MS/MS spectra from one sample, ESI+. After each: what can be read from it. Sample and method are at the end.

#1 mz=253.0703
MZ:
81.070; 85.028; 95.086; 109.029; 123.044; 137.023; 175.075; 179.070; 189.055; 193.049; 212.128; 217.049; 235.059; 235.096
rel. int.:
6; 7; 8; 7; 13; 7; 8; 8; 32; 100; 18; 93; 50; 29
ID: Ion C12H13O6+, likely [M+H]+ of C12H12O6; structure open. Retention 131 s.
Annotated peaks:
  m/z 235.059 C12H11O5+ (H2O lost)
  m/z 217.049 C12H9O4+ (2 H2O lost)
  m/z 193.049 C10H9O4+ (C2H4O2 lost)
  m/z 189.055 C11H9O3+ (CH2O2 + H2O lost)
  m/z 179.070 C10H11O3+ (C2H2O3 lost)
  m/z 175.075 C11H11O2+ (CH2O4 lost)
  m/z 137.023 C7H5O3+
  m/z 123.044 C7H7O2+
  m/z 109.029 C6H5O2+
  m/z 85.028 C4H5O2+
  m/z 81.070 C6H9+
Ranked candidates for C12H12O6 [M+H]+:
  CC1(O)CC(=O)c2c(CC(=O)O)cc(O)cc2O1 (in silico) 12%
  other 88%

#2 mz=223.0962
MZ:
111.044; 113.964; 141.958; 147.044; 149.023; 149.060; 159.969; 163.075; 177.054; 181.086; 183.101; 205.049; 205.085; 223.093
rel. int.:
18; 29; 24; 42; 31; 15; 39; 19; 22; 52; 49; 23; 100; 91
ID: Ion C12H15O4+, likely [M+H]+ of C12H14O4; structure open. Retention 132 s.
Annotated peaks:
  m/z 205.085 C12H13O3+ (H2O lost)
  m/z 181.086 C10H13O3+ (C2H2O lost)
  m/z 177.054 C10H9O3+ (C2H6O lost)
  m/z 163.075 C10H11O2+ (C2H4O2 lost)
  m/z 149.060 C9H9O2+ (C3H6O2 lost)
  m/z 149.023 C8H5O3+ (C4H10O lost)
  m/z 147.044 C9H7O2+ (C3H8O2 lost)
  m/z 111.044 C6H7O2+

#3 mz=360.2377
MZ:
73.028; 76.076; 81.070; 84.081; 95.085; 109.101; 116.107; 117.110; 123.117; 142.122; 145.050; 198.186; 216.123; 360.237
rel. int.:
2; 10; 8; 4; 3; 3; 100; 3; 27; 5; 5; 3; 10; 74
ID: Ion C18H34NO6+, likely [M+H]+ of C18H33NO6; structure open. Retention 138 s.
Annotated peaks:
  m/z 360.237 precursor
  m/z 216.123 C10H18NO4+
  m/z 145.050 C6H9O4+
  m/z 142.122 C8H16NO+
  m/z 123.117 C9H15+
  m/z 116.107 C6H14NO+
  m/z 81.070 C6H9+
  m/z 76.076 C3H10NO+

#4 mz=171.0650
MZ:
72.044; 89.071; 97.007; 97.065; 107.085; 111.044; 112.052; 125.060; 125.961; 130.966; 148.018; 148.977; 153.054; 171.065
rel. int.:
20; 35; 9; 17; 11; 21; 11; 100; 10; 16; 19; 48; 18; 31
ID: Ion C8H11O4+, likely [M+H]+ of C8H10O4; structure open. Retention 140 s.
Annotated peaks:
  m/z 171.065 precursor
  m/z 153.054 C8H9O3+ (H2O lost)
  m/z 125.060 C7H9O2+ (CH2O2 lost)
  m/z 111.044 C6H7O2+ (C2H4O2 lost)
  m/z 97.065 C6H9O+ (C2H2O3 lost)
Ranked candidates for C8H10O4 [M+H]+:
  Penicillic acid, C=C(C)C(=O)C(=CC(=O)O)OC 15%
  5-hydroxy-4-methoxy-5-prop-1-en-2-ylfuran-2-one, C=C(C)C1(O)OC(=O)C=C1OC 6%
  other 79%

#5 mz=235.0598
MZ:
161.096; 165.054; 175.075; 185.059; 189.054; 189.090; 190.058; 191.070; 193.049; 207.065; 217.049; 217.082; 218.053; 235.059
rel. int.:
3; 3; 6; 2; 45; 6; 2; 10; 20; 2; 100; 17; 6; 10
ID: Ion C12H11O5+, likely [M+H]+ of C12H10O5; structure open. Retention 136 s.
Annotated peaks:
  m/z 235.059 precursor
  m/z 217.049 C12H9O4+ (H2O lost)
  m/z 193.049 C10H9O4+ (C2H2O lost)
  m/z 191.070 C11H11O3+ (CO2 lost)
  m/z 189.054 C11H9O3+ (CH2O2 lost)
Ranked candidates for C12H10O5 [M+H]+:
  Cc1cc(=O)c2c(CC(=O)O)cc(O)cc2o1 12%
  Anhydrobrazilic Acid, COc1ccc2c(=O)c(CC(=O)O)coc2c1 8%
  6-acetyl-5,7-dihydroxy-2-methylchromen-4-one, CC(=O)c1c(O)cc2oc(C)cc(=O)c2c1O 4%
  other 76%

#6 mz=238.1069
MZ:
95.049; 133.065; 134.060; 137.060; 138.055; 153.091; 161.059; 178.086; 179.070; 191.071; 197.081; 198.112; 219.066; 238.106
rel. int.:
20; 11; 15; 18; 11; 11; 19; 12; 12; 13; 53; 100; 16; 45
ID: Ion formula C12H16NO4+; adduct and structure open. Retention 138 s.
Annotated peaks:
  m/z 238.106 precursor
  m/z 197.081 C10H13O4+ (C2H3N lost)
  m/z 191.071 C11H11O3+ (CH5NO lost)
  m/z 179.070 C10H11O3+ (C2H5NO lost)
  m/z 178.086 C10H12NO2+ (C2H4O2 lost)
  m/z 161.059 C10H9O2+ (C2H7NO2 lost)
  m/z 153.091 C9H13O2+ (C3H3NO2 lost)
  m/z 138.055 C7H8NO2+
  m/z 137.060 C8H9O2+
  m/z 134.060 C8H8NO+
  m/z 133.065 C9H9O+
  m/z 95.049 C6H7O+

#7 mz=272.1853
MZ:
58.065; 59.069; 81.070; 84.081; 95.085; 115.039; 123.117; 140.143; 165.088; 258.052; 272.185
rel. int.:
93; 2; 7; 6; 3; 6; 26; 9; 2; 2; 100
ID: Ion C14H26NO4+, likely [M+H]+ of C14H25NO4; structure open. Likely class: Fatty Acyls. Retention 136 s.
Annotated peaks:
  m/z 272.185 precursor
  m/z 140.143 C9H18N+
  m/z 123.117 C9H15+
  m/z 115.039 C5H7O3+
  m/z 84.081 C5H10N+
  m/z 81.070 C6H9+
  m/z 58.065 C3H8N+
Ranked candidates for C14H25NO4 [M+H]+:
  COC(=O)CCC(=O)OC1CC(C)(C)NC(C)(C)C1 25%
  CC1(C)CC(OC(=O)CCCC(=O)O)CC(C)(C)N1 23%
  CC(CC(=O)OC1CC(C)(C)NC(C)(C)C1)C(=O)O 4%
  other 48%

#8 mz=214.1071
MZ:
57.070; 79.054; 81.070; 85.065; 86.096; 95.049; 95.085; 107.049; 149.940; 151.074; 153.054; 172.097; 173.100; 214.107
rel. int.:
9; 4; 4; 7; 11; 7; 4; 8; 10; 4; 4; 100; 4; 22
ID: Ion formula C10H16NO4+; adduct and structure open. Retention 113 s.
Annotated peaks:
  m/z 214.107 precursor
  m/z 172.097 C8H14NO3+ (C2H2O lost)
  m/z 107.049 C7H7O+
  m/z 95.085 C7H11+
  m/z 95.049 C6H7O+
  m/z 86.096 C5H12N+
  m/z 85.065 C5H9O+
  m/z 81.070 C6H9+
  m/z 79.054 C6H7+
  m/z 57.070 C4H9+

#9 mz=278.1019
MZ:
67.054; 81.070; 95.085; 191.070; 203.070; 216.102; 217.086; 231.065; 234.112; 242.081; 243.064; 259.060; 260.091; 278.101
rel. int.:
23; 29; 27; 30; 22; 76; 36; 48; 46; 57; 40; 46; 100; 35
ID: Ion formula C14H16NO5+; adduct and structure open. Retention 142 s.
Annotated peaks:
  m/z 278.101 precursor
  m/z 260.091 C14H14NO4+ (H2O lost)
  m/z 243.064 C14H11O4+ (H2O + NH3 lost)
  m/z 242.081 C14H12NO3+ (2 H2O lost)
  m/z 234.112 C13H16NO3+ (CO2 lost)
  m/z 231.065 C13H11O4+ (CH5NO lost)
  m/z 217.086 C13H13O3+ (CH3NO2 lost)
  m/z 216.102 C13H14NO2+ (CH2O3 lost)
  m/z 203.070 C12H11O3+ (C2H5NO2 lost)
  m/z 191.070 C11H11O3+ (C3H5NO2 lost)
  m/z 95.085 C7H11+
  m/z 81.070 C6H9+
  m/z 67.054 C5H7+

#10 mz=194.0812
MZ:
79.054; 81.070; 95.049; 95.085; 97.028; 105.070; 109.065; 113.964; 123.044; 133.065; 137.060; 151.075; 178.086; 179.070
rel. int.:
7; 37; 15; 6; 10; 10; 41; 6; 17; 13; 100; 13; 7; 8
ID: Ion formula C10H12NO3+; adduct and structure open. Retention 135 s.
Annotated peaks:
  m/z 151.075 C9H11O2+ (HNCO lost)
  m/z 137.060 C8H9O2+ (C2H3NO lost)
  m/z 133.065 C9H9O+ (CH3NO2 lost)
  m/z 123.044 C7H7O2+ (C3H5NO lost)
  m/z 109.065 C7H9O+ (C3H3NO2 lost)
  m/z 105.070 C8H9+ (C2H3NO3 lost)
  m/z 97.028 C5H5O2+ (C5H7NO lost)
  m/z 95.085 C7H11+ (C3HNO3 lost)
  m/z 95.049 C6H7O+ (C4H5NO2 lost)
  m/z 81.070 C6H9+
  m/z 79.054 C6H7+

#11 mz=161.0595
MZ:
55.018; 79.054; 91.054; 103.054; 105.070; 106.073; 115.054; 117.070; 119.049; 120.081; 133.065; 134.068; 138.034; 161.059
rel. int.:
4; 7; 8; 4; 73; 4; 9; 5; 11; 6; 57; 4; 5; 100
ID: Ion formula C10H9O2+; adduct and structure open. Retention 126 s.
Annotated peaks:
  m/z 161.059 precursor
  m/z 133.065 C9H9O+ (CO lost)
  m/z 119.049 C8H7O+ (C2H2O lost)
  m/z 117.070 C9H9+ (CO2 lost)
  m/z 115.054 C9H7+ (CH2O2 lost)
  m/z 105.070 C8H9+ (C2O2 lost)
  m/z 103.054 C8H7+ (C2H2O2 lost)
  m/z 91.054 C7H7+ (C3H2O2 lost)
  m/z 79.054 C6H7+ (C4H2O2 lost)
  m/z 55.018 C3H3O+

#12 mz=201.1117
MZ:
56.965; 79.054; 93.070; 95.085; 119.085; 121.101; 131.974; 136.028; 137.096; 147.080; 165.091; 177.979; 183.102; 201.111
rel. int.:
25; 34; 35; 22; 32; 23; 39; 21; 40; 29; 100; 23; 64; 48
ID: Ion formula C10H17O4+; adduct and structure open. Retention 119 s.
Annotated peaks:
  m/z 201.111 precursor
  m/z 165.091 C10H13O2+ (2 H2O lost)
  m/z 147.080 C10H11O+ (3 H2O lost)
  m/z 137.096 C9H13O+ (CH2O2 + H2O lost)
  m/z 121.101 C9H13+ (CH4O4 lost)
  m/z 119.085 C9H11+ (CH6O4 lost)
  m/z 95.085 C7H11+
  m/z 93.070 C7H9+
  m/z 79.054 C6H7+

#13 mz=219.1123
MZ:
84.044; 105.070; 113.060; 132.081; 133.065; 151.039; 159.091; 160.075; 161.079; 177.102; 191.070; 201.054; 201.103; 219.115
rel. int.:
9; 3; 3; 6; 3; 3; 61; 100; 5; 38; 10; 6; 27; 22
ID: Ion C12H15N2O2+, likely [M+H]+ of C12H14N2O2; structure open. Likely class: Indoles and derivatives. Retention 131 s.
Annotated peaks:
  m/z 201.103 C12H13N2O+ (H2O lost)
  m/z 177.102 C10H13N2O+ (C2H2O lost)
  m/z 160.075 C10H10NO+ (C2H5NO lost)
  m/z 159.091 C10H11N2+ (C2H4O2 lost)
  m/z 132.081 C9H10N+ (C3H5NO2 lost)
  m/z 84.044 C4H6NO+

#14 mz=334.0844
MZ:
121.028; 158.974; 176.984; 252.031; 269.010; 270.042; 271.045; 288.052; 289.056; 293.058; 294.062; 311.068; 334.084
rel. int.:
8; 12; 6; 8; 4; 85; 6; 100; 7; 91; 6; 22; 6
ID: Unknown. Retention 115 s.

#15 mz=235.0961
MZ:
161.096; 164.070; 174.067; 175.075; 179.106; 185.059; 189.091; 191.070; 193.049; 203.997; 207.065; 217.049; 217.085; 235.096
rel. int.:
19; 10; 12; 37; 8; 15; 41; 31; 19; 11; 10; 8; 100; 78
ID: Ion C13H15O4+, likely [M+H]+ of C13H14O4; structure open. Retention 97 s.
Annotated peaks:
  m/z 235.096 precursor
  m/z 217.085 C13H13O3+ (H2O lost)
  m/z 207.065 C11H11O4+ (C2H4 lost)
  m/z 193.049 C10H9O4+ (C3H6 lost)
  m/z 191.070 C11H11O3+ (C2H4O lost)
  m/z 189.091 C12H13O2+ (CH2O2 lost)
  m/z 185.059 C12H9O2+ (CH6O2 lost)
  m/z 179.106 C11H15O2+ (C2O2 lost)
  m/z 175.075 C11H11O2+ (C2H4O2 lost)
  m/z 174.067 C11H10O2+•
  m/z 161.096 C11H13O+ (C2H2O3 lost)

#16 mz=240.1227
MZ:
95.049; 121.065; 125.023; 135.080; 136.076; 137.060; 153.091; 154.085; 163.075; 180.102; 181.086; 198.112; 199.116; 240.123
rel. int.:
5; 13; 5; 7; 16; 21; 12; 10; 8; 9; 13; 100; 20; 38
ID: Ion C12H18NO4+, likely [M+H]+ of C12H17NO4; structure open. Retention 127 s.
Annotated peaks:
  m/z 240.123 precursor
  m/z 198.112 C10H16NO3+ (C2H2O lost)
  m/z 181.086 C10H13O3+ (C2H5NO lost)
  m/z 180.102 C10H14NO2+ (C2H4O2 lost)
  m/z 163.075 C10H11O2+ (C2H7NO2 lost)
  m/z 154.085 C8H12NO2+ (C4H6O2 lost)
  m/z 153.091 C9H13O2+ (C3H5NO2 lost)
  m/z 137.060 C8H9O2+
  m/z 136.076 C8H10NO+
  m/z 135.080 C9H11O+
  m/z 125.023 C6H5O3+
  m/z 121.065 C8H9O+
  m/z 95.049 C6H7O+

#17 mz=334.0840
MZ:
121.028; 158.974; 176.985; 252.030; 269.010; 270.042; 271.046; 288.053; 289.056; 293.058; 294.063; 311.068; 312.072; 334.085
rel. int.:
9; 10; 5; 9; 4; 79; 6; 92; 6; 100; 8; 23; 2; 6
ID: Unassigned. Retention 126 s.

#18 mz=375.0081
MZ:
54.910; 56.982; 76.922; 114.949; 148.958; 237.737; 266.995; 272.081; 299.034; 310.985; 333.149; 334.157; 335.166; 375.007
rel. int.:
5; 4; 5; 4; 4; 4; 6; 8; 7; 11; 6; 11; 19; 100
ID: No annotation. Retention 99 s.

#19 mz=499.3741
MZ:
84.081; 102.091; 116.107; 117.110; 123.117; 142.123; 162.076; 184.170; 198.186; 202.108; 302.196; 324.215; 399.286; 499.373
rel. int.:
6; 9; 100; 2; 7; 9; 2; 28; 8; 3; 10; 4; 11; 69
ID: Ion C27H51N2O6+, likely [M+H]+ of C27H50N2O6; structure open. Retention 129 s.
Annotated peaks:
  m/z 499.373 precursor
  m/z 399.286 C21H39N2O5+
  m/z 302.196 C15H28NO5+
  m/z 198.186 C12H24NO+
  m/z 184.170 C11H22NO+
  m/z 142.123 C8H16NO+
  m/z 123.117 C9H15+
  m/z 116.107 C6H14NO+
  m/z 102.091 C5H12NO+
  m/z 84.081 C5H10N+

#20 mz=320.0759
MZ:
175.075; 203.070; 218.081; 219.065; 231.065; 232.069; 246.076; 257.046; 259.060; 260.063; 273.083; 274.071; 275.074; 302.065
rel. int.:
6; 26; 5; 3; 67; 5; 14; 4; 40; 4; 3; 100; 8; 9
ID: Ion C15H14NO7+, likely [M+H]+ of C15H13NO7; structure open. Retention 140 s.
Annotated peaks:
  m/z 302.065 C15H12NO6+ (H2O lost)
  m/z 274.071 C14H12NO5+ (CH2O2 lost)
  m/z 259.060 C14H11O5+ (CH3NO2 lost)
  m/z 246.076 C13H12NO4+ (C2H2O3 lost)
  m/z 231.065 C13H11O4+ (C2H3NO3 lost)
  m/z 218.081 C12H12NO3+
  m/z 203.070 C12H11O3+
  m/z 175.075 C11H11O2+

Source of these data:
Source: Alternaria
Instrument: Q Exactive
Preparation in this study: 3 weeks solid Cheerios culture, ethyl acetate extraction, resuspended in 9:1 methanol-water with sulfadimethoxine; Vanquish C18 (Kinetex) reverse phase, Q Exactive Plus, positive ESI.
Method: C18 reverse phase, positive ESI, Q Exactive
Material: fungal culture extract
Time: 3 weeks
Extract: ethyl acetate
Study: Chemical and Genetic Fungal Diversity
Accession: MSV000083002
